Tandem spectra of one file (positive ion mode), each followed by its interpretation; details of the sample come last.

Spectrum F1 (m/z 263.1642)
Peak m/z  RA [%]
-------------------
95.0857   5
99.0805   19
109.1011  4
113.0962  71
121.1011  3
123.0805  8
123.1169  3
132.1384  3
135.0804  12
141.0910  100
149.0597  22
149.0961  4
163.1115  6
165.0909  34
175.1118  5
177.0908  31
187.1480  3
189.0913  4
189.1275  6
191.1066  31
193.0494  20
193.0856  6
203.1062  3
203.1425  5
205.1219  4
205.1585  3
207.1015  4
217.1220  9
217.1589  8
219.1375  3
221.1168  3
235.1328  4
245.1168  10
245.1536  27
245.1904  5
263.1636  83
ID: Likely formula C16H22O3 ([M+H]+, ion C16H23O3+). Confidence 0.95. Retention time: 9.1 min.
Annotated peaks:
  95.0857 = C7H11+
  99.0805 = C6H11O+
  113.0962 = C7H13O+
  123.0805 = C8H11O+
  135.0804 = C9H11O+
  141.0910 = C8H13O2+
  149.0597 = C9H9O2+
  149.0961 = C10H13O+
  163.1115 = C11H15O+
  165.0909 = C10H13O2+ (loss of C6H10O)
  175.1118 = C12H15O+ (loss of C4H8O2)
  177.0908 = C11H13O2+ (loss of C5H10O)
  189.0913 = C12H13O2+ (loss of C4H10O)
  189.1275 = C13H17O+ (loss of C3H6O2)
  191.1066 = C12H15O2+ (loss of C4H8O)
  193.0856 = C11H13O3+ (loss of C5H10)
  203.1425 = C14H19O+ (loss of C2H4O2)
  217.1220 = C14H17O2+ (loss of C2H6O)
  217.1589 = C15H21O+ (loss of CH2O2)
  245.1536 = C16H21O2+ (loss of H2O)
  263.1636 = C16H23O3+ (precursor)

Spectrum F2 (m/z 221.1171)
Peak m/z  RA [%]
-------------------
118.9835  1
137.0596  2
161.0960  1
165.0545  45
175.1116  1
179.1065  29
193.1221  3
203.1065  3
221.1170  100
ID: Composition C13H17O3+; not identified further. Confidence 1.00. Retention time: 12.1 min.
Annotated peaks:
  137.0596 = C8H9O2+ (loss of C5H8O)
  165.0545 = C9H9O3+ (loss of C4H8)
  179.1065 = C11H15O2+ (loss of C2H2O)
  193.1221 = C12H17O2+ (loss of CO)
  203.1065 = C13H15O2+ (loss of H2O)
  221.1170 = C13H17O3+ (precursor)

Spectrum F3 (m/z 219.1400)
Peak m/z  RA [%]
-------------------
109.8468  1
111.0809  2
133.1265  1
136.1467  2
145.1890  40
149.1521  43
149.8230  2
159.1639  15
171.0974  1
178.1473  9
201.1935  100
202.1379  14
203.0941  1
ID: Unassigned. Retention time: 12.2 min.

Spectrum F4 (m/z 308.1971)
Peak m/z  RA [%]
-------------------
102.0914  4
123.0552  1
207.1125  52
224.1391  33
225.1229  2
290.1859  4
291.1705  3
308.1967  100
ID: Composition C16H26N3O3+; not identified further. Confidence 1.00. Retention time: 10.9 min.
Annotated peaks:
  102.0914 = C5H12NO+
  207.1125 = C11H15N2O2+
  224.1391 = C11H18N3O2+ (loss of C5H8O)
  290.1859 = C16H24N3O2+ (loss of H2O)
  291.1705 = C16H23N2O3+ (loss of NH3)
  308.1967 = C16H26N3O3+ (precursor)

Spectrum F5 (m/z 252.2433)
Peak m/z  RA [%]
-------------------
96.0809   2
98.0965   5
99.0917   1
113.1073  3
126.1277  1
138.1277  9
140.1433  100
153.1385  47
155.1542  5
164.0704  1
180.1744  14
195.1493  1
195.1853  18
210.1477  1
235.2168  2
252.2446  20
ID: Likely formula C15H29N3 ([M+H]+, ion C15H30N3+). Confidence 0.98. Retention time: 12.4 min.
Annotated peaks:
  98.0965 = C6H12N+
  138.1277 = C9H16N+
  140.1433 = C9H18N+
  153.1385 = C9H17N2+ (loss of C6H13N)
  155.1542 = C9H19N2+ (loss of C6H11N)
  180.1744 = C12H22N+ (loss of C3H8N2)
  195.1853 = C12H23N2+ (loss of C3H7N)
  252.2446 = C15H30N3+ (precursor)

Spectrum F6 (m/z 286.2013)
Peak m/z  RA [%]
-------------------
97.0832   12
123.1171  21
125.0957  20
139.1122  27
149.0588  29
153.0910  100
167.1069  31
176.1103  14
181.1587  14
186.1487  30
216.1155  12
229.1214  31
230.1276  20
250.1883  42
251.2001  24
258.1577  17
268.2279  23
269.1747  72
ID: Composition C15H28NO4+; not identified further. Confidence 0.99. Retention time: 9.1 min.
Annotated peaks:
  123.1171 = C9H15+
  125.0957 = C8H13O+
  139.1122 = C9H15O+
  149.0588 = C9H9O2+
  153.0910 = C9H13O2+
  167.1069 = C10H15O2+
  181.1587 = C12H21O+
  186.1487 = C10H20NO2+
  269.1747 = C15H25O4+ (loss of NH3)

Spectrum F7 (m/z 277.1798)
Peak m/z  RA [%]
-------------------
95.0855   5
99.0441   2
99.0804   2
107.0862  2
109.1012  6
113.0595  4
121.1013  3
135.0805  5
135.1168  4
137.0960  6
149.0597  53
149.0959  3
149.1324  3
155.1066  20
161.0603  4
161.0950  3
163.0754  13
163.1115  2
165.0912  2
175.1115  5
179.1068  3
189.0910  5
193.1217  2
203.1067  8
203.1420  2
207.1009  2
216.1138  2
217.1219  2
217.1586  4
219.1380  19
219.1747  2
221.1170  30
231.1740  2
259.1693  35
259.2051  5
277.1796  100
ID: Composition C17H25O3+; not identified further. Confidence 0.98. Retention time: 12.2 min.
Annotated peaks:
  95.0855 = C7H11+
  109.1012 = C8H13+
  113.0595 = C6H9O2+
  121.1013 = C9H13+
  135.0805 = C9H11O+
  135.1168 = C10H15+
  137.0960 = C9H13O+
  149.0597 = C9H9O2+
  149.0959 = C10H13O+
  149.1324 = C11H17+
  155.1066 = C9H15O2+
  161.0603 = C10H9O2+
  163.0754 = C10H11O2+
  175.1115 = C12H15O+
  179.1068 = C11H15O2+ (loss of C6H10O)
  189.0910 = C12H13O2+ (loss of C5H12O)
  193.1217 = C12H17O2+ (loss of C5H8O)
  203.1067 = C13H15O2+ (loss of C4H10O)
  207.1009 = C12H15O3+ (loss of C5H10)
  217.1219 = C14H17O2+ (loss of C3H8O)
  217.1586 = C15H21O+ (loss of C2H4O2)
  219.1380 = C14H19O2+ (loss of C3H6O)
  219.1747 = C15H23O+ (loss of C2H2O2)
  221.1170 = C13H17O3+ (loss of C4H8)
  259.1693 = C17H23O2+ (loss of H2O)
  277.1796 = C17H25O3+ (precursor)

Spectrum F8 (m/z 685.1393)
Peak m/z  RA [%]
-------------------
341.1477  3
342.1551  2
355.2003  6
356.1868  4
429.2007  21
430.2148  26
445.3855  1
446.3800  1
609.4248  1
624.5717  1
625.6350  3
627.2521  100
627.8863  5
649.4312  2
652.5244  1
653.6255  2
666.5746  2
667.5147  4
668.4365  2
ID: No confident match or formula. Retention time: 11.8 min.

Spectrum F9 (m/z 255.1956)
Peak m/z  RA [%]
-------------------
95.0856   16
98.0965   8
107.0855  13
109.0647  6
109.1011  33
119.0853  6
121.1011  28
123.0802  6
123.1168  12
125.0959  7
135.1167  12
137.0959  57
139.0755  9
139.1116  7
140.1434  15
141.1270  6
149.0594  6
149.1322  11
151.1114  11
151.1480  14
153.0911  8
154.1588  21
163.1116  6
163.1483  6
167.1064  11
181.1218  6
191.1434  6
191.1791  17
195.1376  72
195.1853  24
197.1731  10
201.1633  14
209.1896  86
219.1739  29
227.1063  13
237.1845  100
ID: Composition C15H27O3+; not identified further. Confidence 0.99. Retention time: 9.2 min.
Annotated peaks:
  95.0856 = C7H11+
  107.0855 = C8H11+
  109.0647 = C7H9O+
  109.1011 = C8H13+
  119.0853 = C9H11+
  121.1011 = C9H13+
  123.0802 = C8H11O+
  123.1168 = C9H15+
  125.0959 = C8H13O+
  135.1167 = C10H15+
  137.0959 = C9H13O+
  139.0755 = C8H11O2+
  139.1116 = C9H15O+
  141.1270 = C9H17O+
  149.1322 = C11H17+
  151.1114 = C10H15O+
  151.1480 = C11H19+
  153.0911 = C9H13O2+
  163.1483 = C12H19+ (loss of C3H8O3)
  167.1064 = C10H15O2+ (loss of C5H12O)
  181.1218 = C11H17O2+ (loss of C4H10O)
  191.1434 = C13H19O+ (loss of C2H8O2)
  191.1791 = C14H23+ (loss of CH2O2 + H2O)
  195.1376 = C12H19O2+ (loss of C3H8O)
  201.1633 = C15H21+ (loss of 3 H2O)
  209.1896 = C14H25O+ (loss of CH2O2)
  219.1739 = C15H23O+ (loss of 2 H2O)
  237.1845 = C15H25O2+ (loss of H2O)

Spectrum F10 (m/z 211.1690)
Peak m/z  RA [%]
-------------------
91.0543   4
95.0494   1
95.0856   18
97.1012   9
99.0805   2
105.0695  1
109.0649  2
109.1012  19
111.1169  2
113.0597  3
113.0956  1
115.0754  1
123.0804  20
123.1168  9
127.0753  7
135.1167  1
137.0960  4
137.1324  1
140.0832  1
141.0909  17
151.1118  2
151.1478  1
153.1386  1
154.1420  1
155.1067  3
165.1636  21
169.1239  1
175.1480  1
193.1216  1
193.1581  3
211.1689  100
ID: Likely formula C13H22O2 ([M+H]+, ion C13H23O2+). Confidence 0.96. Retention time: 11.1 min.
Candidates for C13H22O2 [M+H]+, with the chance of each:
  2-heptyl-3,4-dimethyl-2H-furan-5-one, CCCCCCCC1OC(=O)C(C)=C1C, p=18%
  5-methyl-3-(5-methylheptyl)furan-2(5H)-one, CCC(C)CCCCC1=CC(C)OC1=O, p=7%
  something else, p=75%
Annotated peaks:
  91.0543 = C7H7+
  95.0494 = C6H7O+
  95.0856 = C7H11+
  97.1012 = C7H13+
  99.0805 = C6H11O+
  109.0649 = C7H9O+
  109.1012 = C8H13+
  111.1169 = C8H15+
  113.0597 = C6H9O2+ (loss of C7H14)
  123.0804 = C8H11O+ (loss of C5H12O)
  123.1168 = C9H15+ (loss of C4H8O2)
  127.0753 = C7H11O2+ (loss of C6H12)
  137.0960 = C9H13O+ (loss of C4H10O)
  137.1324 = C10H17+ (loss of C3H6O2)
  141.0909 = C8H13O2+ (loss of C5H10)
  151.1118 = C10H15O+ (loss of C3H8O)
  151.1478 = C11H19+ (loss of C2H4O2)
  155.1067 = C9H15O2+ (loss of C4H8)
  165.1636 = C12H21+ (loss of CH2O2)
  193.1581 = C13H21O+ (loss of H2O)
  211.1689 = C13H23O2+ (precursor)

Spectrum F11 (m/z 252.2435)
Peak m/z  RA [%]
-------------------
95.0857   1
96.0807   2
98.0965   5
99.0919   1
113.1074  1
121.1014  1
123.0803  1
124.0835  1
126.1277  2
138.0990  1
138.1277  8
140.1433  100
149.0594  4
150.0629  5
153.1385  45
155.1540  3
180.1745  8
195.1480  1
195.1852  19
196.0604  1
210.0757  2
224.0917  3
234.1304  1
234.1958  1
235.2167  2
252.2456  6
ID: Likely formula C15H29N3 ([M+H]+, ion C15H30N3+). Confidence 0.97. Retention time: 9.0 min.
Annotated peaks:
  98.0965 = C6H12N+
  138.1277 = C9H16N+
  140.1433 = C9H18N+
  153.1385 = C9H17N2+ (loss of C6H13N)
  180.1745 = C12H22N+ (loss of C3H8N2)
  195.1852 = C12H23N2+ (loss of C3H7N)
  252.2456 = C15H30N3+ (precursor)

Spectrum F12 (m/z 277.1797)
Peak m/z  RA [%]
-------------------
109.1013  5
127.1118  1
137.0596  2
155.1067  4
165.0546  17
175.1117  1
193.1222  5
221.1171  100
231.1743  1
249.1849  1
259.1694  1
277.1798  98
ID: Composition C17H25O3+; not identified further. Confidence 1.00. Retention time: 11.1 min.
Annotated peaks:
  109.1013 = C8H13+
  155.1067 = C9H15O2+
  165.0546 = C9H9O3+
  193.1222 = C12H17O2+ (loss of C5H8O)
  221.1171 = C13H17O3+ (loss of C4H8)
  277.1798 = C17H25O3+ (precursor)

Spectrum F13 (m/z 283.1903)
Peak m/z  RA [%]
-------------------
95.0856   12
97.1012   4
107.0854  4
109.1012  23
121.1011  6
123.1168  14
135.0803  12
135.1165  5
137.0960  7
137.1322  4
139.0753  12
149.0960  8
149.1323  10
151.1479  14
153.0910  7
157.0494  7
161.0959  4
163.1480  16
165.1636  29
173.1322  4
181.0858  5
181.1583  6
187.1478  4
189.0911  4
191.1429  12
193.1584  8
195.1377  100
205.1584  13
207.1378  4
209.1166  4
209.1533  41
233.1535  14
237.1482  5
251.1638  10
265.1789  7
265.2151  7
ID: Likely formula C16H26O4 ([M+H]+, ion C16H27O4+). Confidence 0.84. Retention time: 11.1 min.
Annotated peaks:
  95.0856 = C7H11+
  107.0854 = C8H11+
  109.1012 = C8H13+
  121.1011 = C9H13+
  123.1168 = C9H15+
  135.0803 = C9H11O+
  135.1165 = C10H15+
  137.0960 = C9H13O+
  139.0753 = C8H11O2+
  149.0960 = C10H13O+
  149.1323 = C11H17+
  151.1479 = C11H19+
  153.0910 = C9H13O2+
  157.0494 = C7H9O4+
  163.1480 = C12H19+
  165.1636 = C12H21+
  181.0858 = C10H13O3+
  181.1583 = C12H21O+
  191.1429 = C13H19O+ (loss of C3H8O3)
  193.1584 = C13H21O+ (loss of C3H6O3)
  195.1377 = C12H19O2+ (loss of C4H8O2)
  205.1584 = C14H21O+ (loss of C2H6O3)
  207.1378 = C13H19O2+ (loss of C3H8O2)
  209.1533 = C13H21O2+ (loss of C3H6O2)
  233.1535 = C15H21O2+ (loss of CH6O2)
  237.1482 = C14H21O3+ (loss of C2H6O)
  251.1638 = C15H23O3+ (loss of CH4O)
  265.1789 = C16H25O3+ (loss of H2O)

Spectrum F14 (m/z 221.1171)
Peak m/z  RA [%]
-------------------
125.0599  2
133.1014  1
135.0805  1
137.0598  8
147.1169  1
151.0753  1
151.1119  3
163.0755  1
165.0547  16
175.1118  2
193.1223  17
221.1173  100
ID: Composition C13H17O3+; not identified further. Confidence 1.00. Retention time: 10.7 min.
Annotated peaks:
  125.0599 = C7H9O2+ (loss of C6H8O)
  133.1014 = C10H13+ (loss of C3H4O3)
  137.0598 = C8H9O2+ (loss of C5H8O)
  151.1119 = C10H15O+ (loss of C3H2O2)
  165.0547 = C9H9O3+ (loss of C4H8)
  175.1118 = C12H15O+ (loss of CH2O2)
  193.1223 = C12H17O2+ (loss of CO)
  221.1173 = C13H17O3+ (precursor)

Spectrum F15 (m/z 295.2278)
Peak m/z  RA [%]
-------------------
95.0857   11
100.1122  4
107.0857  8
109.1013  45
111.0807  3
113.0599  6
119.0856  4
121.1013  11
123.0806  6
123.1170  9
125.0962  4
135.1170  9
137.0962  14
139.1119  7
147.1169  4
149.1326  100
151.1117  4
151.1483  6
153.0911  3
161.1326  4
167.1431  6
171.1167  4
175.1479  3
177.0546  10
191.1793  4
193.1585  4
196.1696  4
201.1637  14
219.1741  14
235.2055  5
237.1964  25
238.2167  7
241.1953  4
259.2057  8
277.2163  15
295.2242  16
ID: Composition C18H31O3+; not identified further. Confidence 1.00. Retention time: 10.0 min.
Annotated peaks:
  95.0857 = C7H11+
  107.0857 = C8H11+
  109.1013 = C8H13+
  113.0599 = C6H9O2+
  121.1013 = C9H13+
  123.0806 = C8H11O+
  123.1170 = C9H15+
  125.0962 = C8H13O+
  135.1170 = C10H15+
  137.0962 = C9H13O+
  139.1119 = C9H15O+
  149.1326 = C11H17+
  151.1117 = C10H15O+
  151.1483 = C11H19+
  167.1431 = C11H19O+
  191.1793 = C14H23+
  193.1585 = C13H21O+
  201.1637 = C15H21+ (loss of C3H10O3)
  219.1741 = C15H23O+ (loss of C3H8O2)
  235.2055 = C16H27O+ (loss of C2H4O2)
  259.2057 = C18H27O+ (loss of 2 H2O)
  277.2163 = C18H29O2+ (loss of H2O)
  295.2242 = C18H31O3+ (precursor)

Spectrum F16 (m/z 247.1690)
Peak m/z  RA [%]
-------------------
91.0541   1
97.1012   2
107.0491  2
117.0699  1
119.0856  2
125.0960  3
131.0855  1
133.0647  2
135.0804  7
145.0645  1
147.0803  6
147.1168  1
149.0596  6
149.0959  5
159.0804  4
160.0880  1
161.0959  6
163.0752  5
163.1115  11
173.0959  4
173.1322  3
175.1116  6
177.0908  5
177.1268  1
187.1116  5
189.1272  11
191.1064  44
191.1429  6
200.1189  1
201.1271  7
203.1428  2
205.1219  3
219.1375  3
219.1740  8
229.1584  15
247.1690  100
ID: Composition C16H23O2+; not identified further. Confidence 1.00. Retention time: 10.4 min.
Annotated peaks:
  97.1012 = C7H13+
  107.0491 = C7H7O+
  119.0856 = C9H11+
  125.0960 = C8H13O+
  133.0647 = C9H9O+
  135.0804 = C9H11O+
  147.0803 = C10H11O+
  149.0596 = C9H9O2+ (loss of C7H14)
  149.0959 = C10H13O+ (loss of C6H10O)
  159.0804 = C11H11O+ (loss of C5H12O)
  161.0959 = C11H13O+ (loss of C5H10O)
  163.0752 = C10H11O2+ (loss of C6H12)
  163.1115 = C11H15O+ (loss of C5H8O)
  173.0959 = C12H13O+ (loss of C4H10O)
  173.1322 = C13H17+ (loss of C3H6O2)
  175.1116 = C12H15O+ (loss of C4H8O)
  177.0908 = C11H13O2+ (loss of C5H10)
  187.1116 = C13H15O+ (loss of C3H8O)
  189.1272 = C13H17O+ (loss of C3H6O)
  191.1064 = C12H15O2+ (loss of C4H8)
  191.1429 = C13H19O+ (loss of C3H4O)
  201.1271 = C14H17O+ (loss of C2H6O)
  205.1219 = C13H17O2+ (loss of C3H6)
  219.1375 = C14H19O2+ (loss of C2H4)
  219.1740 = C15H23O+ (loss of CO)
  229.1584 = C16H21O+ (loss of H2O)
  247.1690 = C16H23O2+ (precursor)

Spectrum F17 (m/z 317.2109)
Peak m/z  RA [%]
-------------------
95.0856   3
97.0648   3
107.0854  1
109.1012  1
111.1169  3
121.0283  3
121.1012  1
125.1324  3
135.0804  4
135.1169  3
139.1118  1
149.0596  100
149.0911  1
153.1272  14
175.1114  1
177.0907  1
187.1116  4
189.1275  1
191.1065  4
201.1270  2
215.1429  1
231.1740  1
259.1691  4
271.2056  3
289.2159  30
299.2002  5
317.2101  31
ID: Composition C20H29O3+; not identified further. Confidence 0.99. Retention time: 12.3 min.
Annotated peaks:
  135.0804 = C9H11O+
  149.0596 = C9H9O2+
  153.1272 = C10H17O+
  187.1116 = C13H15O+
  191.1065 = C12H15O2+
  259.1691 = C17H23O2+ (loss of C3H6O)
  289.2159 = C19H29O2+ (loss of CO)
  299.2002 = C20H27O2+ (loss of H2O)
  317.2101 = C20H29O3+ (precursor)

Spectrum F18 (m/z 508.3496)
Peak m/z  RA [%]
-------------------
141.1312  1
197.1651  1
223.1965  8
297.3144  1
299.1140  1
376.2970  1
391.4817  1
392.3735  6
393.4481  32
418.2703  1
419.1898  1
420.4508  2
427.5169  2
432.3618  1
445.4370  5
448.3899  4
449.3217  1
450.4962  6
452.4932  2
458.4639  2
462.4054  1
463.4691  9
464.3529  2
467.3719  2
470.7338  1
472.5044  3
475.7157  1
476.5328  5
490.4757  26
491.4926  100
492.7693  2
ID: No annotation. Retention time: 11.7 min.

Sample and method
Source: Homo sapiens
MS platform: LTQ Orbitrap Velos
Study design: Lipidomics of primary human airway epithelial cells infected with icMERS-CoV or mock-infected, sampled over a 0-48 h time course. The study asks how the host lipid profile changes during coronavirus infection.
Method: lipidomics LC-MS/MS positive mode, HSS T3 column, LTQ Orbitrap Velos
Time: 12 h
Material: primary human airway epithelial cells
Treatment: icMERS-CoV infection
Title: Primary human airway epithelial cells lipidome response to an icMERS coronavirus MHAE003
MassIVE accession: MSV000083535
